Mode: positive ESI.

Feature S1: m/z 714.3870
127.084 13
129.104 13
136.075 11 C8H10NO+
147.076 11 C5H11N2O3+
155.082 46 C7H11N2O2+
172.109 13 C7H14N3O2+
173.128 15 C8H17N2O2+
187.108 10 C8H15N2O3+
204.099 19
212.106 26 C14H14NO+
226.156 20 C11H20N3O2+
229.132 23
254.150 13 C12H20N3O3+
265.170 11 C18H21N2+
269.128 10 C16H17N2O2+
281.122 11
283.179 57
311.173 49
368.193 12
377.184 19
384.223 10
398.210 12
435.184 10
448.262 11
457.246 75
458.250 19
483.302 19
493.281 14
496.265 16
511.294 30
512.299 13
514.268 100
515.272 28
550.302 13
568.315 10
714.387 46 C30H52N9O11+ precursor
Interpretation: Ion C30H52N9O11+, likely [M+H]+ of C30H51N9O11; structure open. Estimated probability 0.92. Retention 2.9 min.

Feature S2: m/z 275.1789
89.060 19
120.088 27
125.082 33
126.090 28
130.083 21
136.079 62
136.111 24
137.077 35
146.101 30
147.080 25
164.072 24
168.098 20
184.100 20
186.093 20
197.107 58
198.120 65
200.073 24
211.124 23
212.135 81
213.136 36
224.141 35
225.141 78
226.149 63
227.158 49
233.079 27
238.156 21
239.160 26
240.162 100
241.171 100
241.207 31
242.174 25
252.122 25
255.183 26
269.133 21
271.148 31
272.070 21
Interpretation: Unknown. Retention 6.1 min.

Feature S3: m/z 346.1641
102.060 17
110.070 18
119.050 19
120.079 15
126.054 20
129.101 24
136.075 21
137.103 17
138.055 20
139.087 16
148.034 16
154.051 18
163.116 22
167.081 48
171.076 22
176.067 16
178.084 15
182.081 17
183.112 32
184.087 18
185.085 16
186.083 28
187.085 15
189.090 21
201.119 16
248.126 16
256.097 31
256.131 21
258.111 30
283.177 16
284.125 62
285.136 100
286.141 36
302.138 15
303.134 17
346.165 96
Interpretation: No confident match or formula. Retention 1.0 min.

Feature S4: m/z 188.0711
60.055 10
86.005 11
91.055 31 C7H7+ (loss of C4H3NO2)
95.079 10
97.043 9
98.981 9
108.069 10
112.017 10
114.044 9
115.054 47 C9H7+ (loss of C2H3NO2)
116.018 9
116.053 20
117.059 26
118.066 100 C8H8N+ (loss of C3H2O2)
118.961 14
119.938 9
125.022 9
125.040 10
125.075 9
126.965 14
127.056 10
128.049 15 C9H6N+ (loss of C2H4O2)
128.938 11
128.960 9
133.004 18
138.063 9
141.055 17
142.068 21
143.072 85 C10H9N+•
144.082 49 C10H10N+ (loss of CO2)
145.943 10
146.060 56 C9H8NO+ (loss of C2H2O)
149.062 9
158.096 10
174.977 9
186.057 10
Interpretation: Ion formula C11H10NO2+; adduct and structure open. Estimated probability 0.95. Retention 1.2 min.

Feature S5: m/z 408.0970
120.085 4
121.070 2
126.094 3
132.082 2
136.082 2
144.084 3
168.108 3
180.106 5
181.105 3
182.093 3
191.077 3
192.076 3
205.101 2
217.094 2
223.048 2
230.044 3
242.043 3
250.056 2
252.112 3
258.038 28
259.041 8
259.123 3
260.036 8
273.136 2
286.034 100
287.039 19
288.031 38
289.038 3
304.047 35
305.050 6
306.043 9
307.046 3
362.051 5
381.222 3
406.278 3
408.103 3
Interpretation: Not annotated. Retention 4.9 min.

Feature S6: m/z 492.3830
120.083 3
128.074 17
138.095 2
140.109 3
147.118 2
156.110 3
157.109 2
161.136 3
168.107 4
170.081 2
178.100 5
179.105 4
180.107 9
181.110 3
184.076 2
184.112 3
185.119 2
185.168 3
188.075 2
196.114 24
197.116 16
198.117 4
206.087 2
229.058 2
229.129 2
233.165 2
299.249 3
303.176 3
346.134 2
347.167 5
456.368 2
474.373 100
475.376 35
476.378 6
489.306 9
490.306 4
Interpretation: No annotation. Retention 5.0 min.

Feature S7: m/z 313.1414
101.062 21
108.046 21
120.081 24 C8H10N+ (loss of C6H11NO6)
129.107 22
146.095 14
150.091 15 C9H12NO+ (loss of C5H9NO5)
156.076 13
160.039 32 C9H6NO2+ (loss of C5H15NO4)
162.091 56 C10H12NO+ (loss of C4H9NO5)
164.109 21
174.093 14 C11H12NO+ (loss of C3H9NO5)
176.070 13 C10H10NO2+ (loss of C4H11NO4)
176.107 15 C11H14NO+ (loss of C3H7NO5)
180.100 21
189.104 20
190.089 29
192.104 38
208.097 100 C11H14NO3+ (loss of C3H7NO3)
209.102 21
216.101 15 C13H14NO2+ (loss of CH7NO4)
217.095 25
218.082 48 C12H12NO3+ (loss of C2H9NO3)
222.074 16
232.098 17 C13H14NO3+ (loss of CH7NO3)
234.082 17
235.109 26 C12H15N2O3+ (loss of C2H6O3)
236.092 53 C12H14NO4+ (loss of C2H7NO2)
237.095 17
250.108 26 C13H16NO4+ (loss of CH5NO2)
253.126 14
254.108 19
260.094 51 C14H14NO4+ (loss of 2 H2O + NH3)
261.096 21
278.106 22
295.132 21
311.173 20
Interpretation: Ion formula C14H21N2O6+; adduct and structure open. Estimated probability 0.91. Retention 2.3 min.

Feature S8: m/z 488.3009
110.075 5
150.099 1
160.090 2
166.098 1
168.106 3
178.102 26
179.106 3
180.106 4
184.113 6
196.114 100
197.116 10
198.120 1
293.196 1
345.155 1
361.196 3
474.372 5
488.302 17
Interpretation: Unassigned. Retention 5.0 min.

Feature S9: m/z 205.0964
89.040 4
91.055 5 C7H7+ (loss of C4H6N2O2)
103.054 7
115.054 42 C9H7+ (loss of C2H6N2O2)
116.052 8
117.058 27 C8H7N+•
118.065 98 C8H8N+ (loss of C3H5NO2)
119.068 14
120.078 6
127.053 7
128.049 4
130.064 17 C9H8N+ (loss of C2H5NO2)
131.066 5
132.080 37 C9H10N+ (loss of C2H3NO2)
133.057 4
133.085 4
134.059 11
142.065 23 C10H8N+ (loss of CH5NO2)
143.072 40
144.044 48
144.080 32 C10H10N+ (loss of CH3NO2)
145.046 5
145.081 7
146.059 100 C9H8NO+ (loss of C2H5NO)
147.065 10
148.039 5
148.074 6
158.063 7
159.091 18 C10H11N2+ (loss of CH2O2)
160.040 13
162.055 73
170.059 22 C11H8NO+ (loss of H2O + NH3)
176.071 7
178.049 6
188.069 24
189.076 4
Interpretation: Tentative: Tryptophan (C11H12N2O2, [M+H]+), NC(Cc1c[nH]c2ccccc12)C(=O)O, or a close isomer. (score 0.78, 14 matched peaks). Retention 0.9 min.

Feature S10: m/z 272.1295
103.058 3
109.056 3
115.055 33 C9H7+ (loss of C7H11NO3)
116.059 4
117.072 3
128.066 3
134.103 3
135.045 48 C8H7O2+ (loss of C8H11NO)
136.050 5
136.076 8 C8H10NO+ (loss of C8H8O2)
137.089 9
143.049 27 C10H7O+ (loss of C6H11NO2)
145.097 3
159.043 12 C10H7O2+ (loss of C6H11NO)
163.069 3
171.044 29 C11H7O2+ (loss of C5H11NO)
171.080 4
172.050 5
173.060 13 C11H9O2+ (piece *C=CC=Cc1ccc2c(c1)OCO2)
187.005 3
188.026 3
189.101 3
201.055 100 C12H9O3+ (piece *C(=O)C=CC=Cc1ccc2c(c1)OCO2)
201.142 3
202.058 12
203.064 4
204.098 4
209.073 3
212.138 3
213.045 3
213.096 3
226.114 4
230.111 3
244.139 3
251.178 3
272.130 13 C16H18NO3+ precursor
Interpretation: Neutral formula C16H17NO3 ([M+H]+); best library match Piperyline, SMILES O=C(C=CC=Cc1ccc2c(c1)OCO2)N1CCCC1. A positional isomer or stereoisomer could give the same spectrum. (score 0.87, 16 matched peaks). Retention 6.9 min.

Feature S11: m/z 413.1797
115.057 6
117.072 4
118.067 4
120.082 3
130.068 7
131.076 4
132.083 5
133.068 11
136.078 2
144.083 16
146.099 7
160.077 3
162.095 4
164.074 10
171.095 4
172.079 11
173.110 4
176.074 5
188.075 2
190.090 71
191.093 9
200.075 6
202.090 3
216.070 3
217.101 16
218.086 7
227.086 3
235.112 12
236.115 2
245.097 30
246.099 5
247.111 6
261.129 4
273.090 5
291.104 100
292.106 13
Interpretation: Unassigned. Retention 3.7 min.

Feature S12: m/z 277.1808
91.056 2
103.053 2 C8H7+ (loss of C9H18O3)
115.055 16 C9H7+ (loss of C8H18O3)
116.061 2
117.070 39 C9H9+ (loss of C8H16O3)
118.073 4
122.038 2
127.054 1
128.062 2
129.070 1 C10H9+ (loss of C7H16O3)
131.048 2 C9H7O+ (loss of C8H18O2)
137.060 14 C8H9O2+ (loss of C9H16O)
138.062 1
141.070 1
143.049 9 C10H7O+ (loss of C7H18O2)
144.055 2
145.065 100 C10H9O+ (loss of C7H16O2)
146.068 10
147.045 2 C9H7O2+ (loss of C8H18O)
151.075 2 C9H11O2+ (loss of C8H14O)
155.061 4
157.062 3
160.053 1
161.062 2
162.068 36 C10H10O2+•
163.074 7
171.079 2
175.074 6
176.083 4
177.091 65 C11H13O2+ (loss of C6H12O)
178.094 11
179.070 2
179.099 1
189.090 4 C12H13O2+ (loss of C5H12O)
190.096 1
203.110 1
Interpretation: 6-Gingerol, C17H26O4, [M+H-H2O]+, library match (level 2). SMILES CCCCCC(O)CC(=O)CCc1ccc(O)c(OC)c1 Isomers are not excluded. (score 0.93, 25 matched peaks). Retention 7.1 min.

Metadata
Organism: Homo sapiens
Acquired on: maXis
Study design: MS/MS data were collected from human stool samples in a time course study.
Material: stool
Method: maXis instrument, MS/MS
Project: Human Stool Study from Human Stool
MassIVE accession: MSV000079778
